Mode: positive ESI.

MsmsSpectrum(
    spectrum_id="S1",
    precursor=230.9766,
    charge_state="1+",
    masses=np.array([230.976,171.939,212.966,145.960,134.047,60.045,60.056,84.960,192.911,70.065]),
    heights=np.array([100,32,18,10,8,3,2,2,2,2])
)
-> Ion C7H8BrN2O2+, likely [M+H]+ of C7H7BrN2O2; structure open. Retention time: 1.8 min.
Chance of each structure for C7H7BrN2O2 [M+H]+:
  Mukanadin C, O=C1NCC(O)n2cc(Br)cc21 (0.35)
  O=C1NCC(O)n2ccc(Br)c21 (0.04)
  O=C1NC(CO)n2c(Br)ccc21 (in silico) (0.03)
  none of these (0.58)
Assigned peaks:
  60.045: C2H6NO+
  70.065: C4H8N+
  134.047: C7H6N2O+•
  145.960: C4H5BrN+ loss of C3H3NO2
  171.939: C5H3BrNO+ loss of C2H5NO
  212.966: C7H6BrN2O+ loss of H2O
  230.976: precursor

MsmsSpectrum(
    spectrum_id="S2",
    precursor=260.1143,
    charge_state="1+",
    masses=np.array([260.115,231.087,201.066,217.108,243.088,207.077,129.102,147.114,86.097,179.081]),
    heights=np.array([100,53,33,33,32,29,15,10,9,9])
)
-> Ion C12H14N5O2+, likely [M+H]+ of C12H13N5O2; structure open. Retention time: 1.8 min.
Assigned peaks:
  179.081: C9H11N2O2+ loss of C3H3N3
  201.066: C11H9N2O2+ loss of CH5N3
  217.108: C11H13N4O+ loss of HNCO
  231.087: C11H11N4O2+ loss of CH3N
  243.088: C12H11N4O2+ loss of NH3
  260.115: precursor

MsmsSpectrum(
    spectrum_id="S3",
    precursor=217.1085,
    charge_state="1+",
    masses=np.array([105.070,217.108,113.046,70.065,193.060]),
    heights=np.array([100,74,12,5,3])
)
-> Ion C11H13N4O+, likely [M+H]+ of C11H12N4O; structure open. Retention time: 1.9 min.
Assigned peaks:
  70.065: C4H8N+
  105.070: C8H9+
  217.108: precursor

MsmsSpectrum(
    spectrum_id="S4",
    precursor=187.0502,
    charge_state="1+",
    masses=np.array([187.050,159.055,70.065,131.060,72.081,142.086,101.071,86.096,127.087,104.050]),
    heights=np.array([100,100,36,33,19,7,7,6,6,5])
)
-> Composition C10H7N2O2+; not identified further. Retention time: 2.0 min.
Assigned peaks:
  104.050: C7H6N+ loss of C3HNO2
  131.060: C8H7N2+ loss of C2O2
  159.055: C9H7N2O+ loss of CO
  187.050: precursor

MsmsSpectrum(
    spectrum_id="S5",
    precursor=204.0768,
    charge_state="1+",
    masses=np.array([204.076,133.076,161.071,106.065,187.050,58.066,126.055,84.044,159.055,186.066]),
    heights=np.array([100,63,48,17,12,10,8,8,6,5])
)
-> Composition C10H10N3O2+; not identified further. Retention time: 2.0 min.
Assigned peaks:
  84.044: C4H6NO+
  106.065: C7H8N+ loss of C3H2N2O2
  126.055: C6H8NO2+ loss of C4H2N2
  133.076: C8H9N2+ loss of C2HNO2
  159.055: C9H7N2O+ loss of CH3NO
  161.071: C9H9N2O+ loss of HNCO
  186.066: C10H8N3O+ loss of H2O
  187.050: C10H7N2O2+ loss of NH3
  204.076: precursor

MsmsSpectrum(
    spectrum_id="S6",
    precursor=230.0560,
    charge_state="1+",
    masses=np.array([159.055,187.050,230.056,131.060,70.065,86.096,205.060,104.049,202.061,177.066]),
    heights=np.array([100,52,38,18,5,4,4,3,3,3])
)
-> Composition C11H8N3O3+; not identified further. Retention time: 2.1 min.
Assigned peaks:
  131.060: C8H7N2+ loss of C3HNO3
  159.055: C9H7N2O+ loss of C2HNO2
  187.050: C10H7N2O2+ loss of HNCO
  230.056: precursor

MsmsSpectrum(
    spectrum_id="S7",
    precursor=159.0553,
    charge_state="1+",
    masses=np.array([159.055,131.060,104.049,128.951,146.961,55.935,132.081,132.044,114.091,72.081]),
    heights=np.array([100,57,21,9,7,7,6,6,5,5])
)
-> Composition C9H7N2O+; not identified further. May be an in-source fragment. Retention time: 2.1 min.
Assigned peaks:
  104.049: C7H6N+ loss of C2HNO
  131.060: C8H7N2+ loss of CO
  132.044: C8H6NO+ loss of HCN
  159.055: precursor

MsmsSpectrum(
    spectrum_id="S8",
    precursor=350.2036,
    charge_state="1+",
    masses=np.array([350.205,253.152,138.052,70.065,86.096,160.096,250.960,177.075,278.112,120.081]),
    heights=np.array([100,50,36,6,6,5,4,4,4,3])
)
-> Ion C16H29N3NaO4+, likely [M+Na]+ of C16H29N3O4; structure open. Likely class: Carboxylic acids and derivatives. Retention time: 2.1 min.
Chance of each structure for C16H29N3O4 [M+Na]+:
  Val-Leu-Pro, CC(C)CC(NC(=O)C(N)C(C)C)C(=O)N1CCCC1C(=O)O (0.22)
  Val-Ile-Pro, CCC(C)C(NC(=O)C(N)C(C)C)C(=O)N1CCCC1C(=O)O (0.14)
  none of these (0.64)
Assigned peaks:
  70.065: C4H8N+
  86.096: C5H12N+
  120.081: C8H10N+
  138.052: C5H9NNaO2+
  160.096: C7H14NO3+
  253.152: C11H22N2NaO3+ loss of C5H7NO
  350.205: precursor

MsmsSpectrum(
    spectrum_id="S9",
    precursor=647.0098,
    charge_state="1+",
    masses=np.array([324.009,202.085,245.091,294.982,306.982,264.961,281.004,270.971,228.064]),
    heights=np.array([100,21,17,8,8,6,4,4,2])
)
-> Composition C22H21Br2N10O4+; not identified further. Likely class: Pyrroloazepines. Retention time: 2.1 min.
Assigned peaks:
  202.085: C10H10N4O+•
  245.091: C11H11N5O2+•
  264.961: C10H6BrN2O2+
  281.004: C10H10BrN4O+
  294.982: C10H8BrN4O2+
  306.982: C11H8BrN4O2+
  324.009: C11H11BrN5O2+

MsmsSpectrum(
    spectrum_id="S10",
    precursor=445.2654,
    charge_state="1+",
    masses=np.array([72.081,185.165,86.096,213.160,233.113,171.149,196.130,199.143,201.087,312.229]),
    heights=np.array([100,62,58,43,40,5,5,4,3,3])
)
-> Ion C20H37N4O7+, likely [M+H]+ of C20H36N4O7; structure open. Retention time: 2.2 min.
Chance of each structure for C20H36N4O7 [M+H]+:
  CC(C)CC(N)C(=O)NC(C(=O)NC(C(=O)NC(CC(=O)O)C(=O)O)C(C)C)C(C)C (in silico) (0.09)
  CC(C)CC(NC(=O)C(N)C(C)C)C(=O)NC(C(=O)NC(CC(=O)O)C(=O)O)C(C)C (in silico) (0.04)
  none of these (0.87)
Assigned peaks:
  72.081: C4H10N+
  86.096: C5H12N+
  171.149: C9H19N2O+
  185.165: C10H21N2O+
  213.160: C11H21N2O2+
  233.113: C9H17N2O5+

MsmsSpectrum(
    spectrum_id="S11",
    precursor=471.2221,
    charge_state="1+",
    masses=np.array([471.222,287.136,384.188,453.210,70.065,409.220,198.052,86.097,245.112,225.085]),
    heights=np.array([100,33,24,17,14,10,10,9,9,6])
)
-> Ion C22H32N4NaO6+, likely [M+Na]+ of C22H32N4O6; structure open. Likely class: Polypeptides. This ion alone may not settle the call. Retention time: 2.2 min.
Assigned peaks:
  70.065: C4H8N+
  86.097: C5H12N+
  198.052: C10H9NNaO2+
  225.085: C8H14N2NaO4+
  287.136: C14H20N2NaO3+
  409.220: C21H30N4NaO3+ loss of CH2O3
  453.210: C22H30N4NaO5+ loss of H2O
  471.222: precursor

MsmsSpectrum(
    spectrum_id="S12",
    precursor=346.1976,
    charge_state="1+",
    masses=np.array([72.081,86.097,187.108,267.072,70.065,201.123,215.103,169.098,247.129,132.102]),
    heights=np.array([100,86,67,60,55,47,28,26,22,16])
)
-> Ion C15H28N3O6+, likely [M+H]+ of C15H27N3O6; structure open. Likely class: Polypeptides. Retention time: 2.3 min.
Chance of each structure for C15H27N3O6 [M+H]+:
  Val-Asp-Ile, CCC(C)C(NC(=O)C(CC(=O)O)NC(=O)C(N)C(C)C)C(=O)O (0.09)
  Val-Asp-Leu, CC(C)CC(NC(=O)C(CC(=O)O)NC(=O)C(N)C(C)C)C(=O)O (0.07)
  none of these (0.84)
Assigned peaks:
  70.065: C4H8N+
  72.081: C4H10N+
  86.097: C5H12N+
  132.102: C6H14NO2+
  169.098: C8H13N2O2+
  187.108: C8H15N2O3+
  201.123: C9H17N2O3+
  215.103: C9H15N2O4+
  247.129: C10H19N2O5+ loss of C5H9NO

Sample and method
Source given for the study: environmental samples
MS platform: Q Exactive
Method: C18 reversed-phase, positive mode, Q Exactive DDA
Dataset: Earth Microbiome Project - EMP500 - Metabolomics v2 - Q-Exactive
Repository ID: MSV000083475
